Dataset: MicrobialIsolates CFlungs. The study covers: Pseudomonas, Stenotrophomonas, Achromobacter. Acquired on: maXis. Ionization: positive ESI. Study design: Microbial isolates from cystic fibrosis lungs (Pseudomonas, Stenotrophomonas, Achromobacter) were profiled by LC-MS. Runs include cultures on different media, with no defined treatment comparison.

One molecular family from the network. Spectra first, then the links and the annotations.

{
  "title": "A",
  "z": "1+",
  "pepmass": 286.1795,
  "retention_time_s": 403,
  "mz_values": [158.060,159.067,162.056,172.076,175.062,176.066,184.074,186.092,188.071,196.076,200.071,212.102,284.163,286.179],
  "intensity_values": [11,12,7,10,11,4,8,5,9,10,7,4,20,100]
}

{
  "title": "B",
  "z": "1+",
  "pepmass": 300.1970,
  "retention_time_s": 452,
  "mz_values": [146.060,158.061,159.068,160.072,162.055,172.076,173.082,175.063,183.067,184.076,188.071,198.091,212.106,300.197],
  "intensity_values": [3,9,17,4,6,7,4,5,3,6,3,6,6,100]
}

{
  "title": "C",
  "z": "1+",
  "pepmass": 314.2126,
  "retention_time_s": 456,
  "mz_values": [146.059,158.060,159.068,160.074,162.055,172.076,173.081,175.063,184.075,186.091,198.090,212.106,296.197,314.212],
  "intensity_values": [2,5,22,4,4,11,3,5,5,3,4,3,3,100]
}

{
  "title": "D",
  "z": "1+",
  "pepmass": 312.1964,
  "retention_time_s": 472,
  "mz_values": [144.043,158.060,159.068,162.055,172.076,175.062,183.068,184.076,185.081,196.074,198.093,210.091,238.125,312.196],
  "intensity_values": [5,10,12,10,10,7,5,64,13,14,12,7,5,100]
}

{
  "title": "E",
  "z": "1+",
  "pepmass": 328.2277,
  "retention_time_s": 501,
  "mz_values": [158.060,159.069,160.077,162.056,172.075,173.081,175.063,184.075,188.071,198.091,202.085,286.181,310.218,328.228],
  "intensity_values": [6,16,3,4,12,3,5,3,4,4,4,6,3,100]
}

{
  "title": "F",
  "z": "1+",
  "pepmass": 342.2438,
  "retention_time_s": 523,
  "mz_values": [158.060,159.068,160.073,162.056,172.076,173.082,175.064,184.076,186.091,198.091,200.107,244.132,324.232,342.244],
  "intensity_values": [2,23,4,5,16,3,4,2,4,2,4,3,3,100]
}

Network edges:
C = B +CH2 (14.016)
E = B +C2H4 (28.031)
B = A +CH2 (14.017)
D = B +C (11.999)
F = C +C2H4 (28.031)

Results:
B: [M+H]+ of C19H25NO2; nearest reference CCCCCCC=CCc1c(C)c(O)c2ccccc2[n+]1[O-], or a close isomer.
C: Level 3: related to the [M+H]+ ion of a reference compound, CCCCCC=CCc1c(C)c(O)c2ccccc2[n+]1[O-], with +C2H4 (+28.0313 Da). 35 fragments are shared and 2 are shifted. So [M+H]+ of C20H27NO2.
E: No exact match. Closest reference: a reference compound, CCCCCC=CCc1c(C)c(O)c2ccccc2[n+]1[O-] ([M+H]+ 286.1802), shifted by +42.0470 (+C3H6). 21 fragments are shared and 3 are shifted. Formula C21H29NO2, [M+H]+. The formula is firmer than the structure.
A: analog of B with -CH2: C18H23NO2 as [M+H]+ (level 3). Suggests one CH2 fewer (demethylated form or lower homolog).
D: Propagated from B (+C): C20H25NO2 as [M+H]+.
F: Level 3: related to the [M+H]+ ion of a known compound, CCCCCC=CCc1c(C)c(O)c2ccccc2[n+]1[O-], with +C4H8 (+56.0626 Da). (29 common, 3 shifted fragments) Formula C22H31NO2, [M+H]+. Treat the relationship as a lead only.
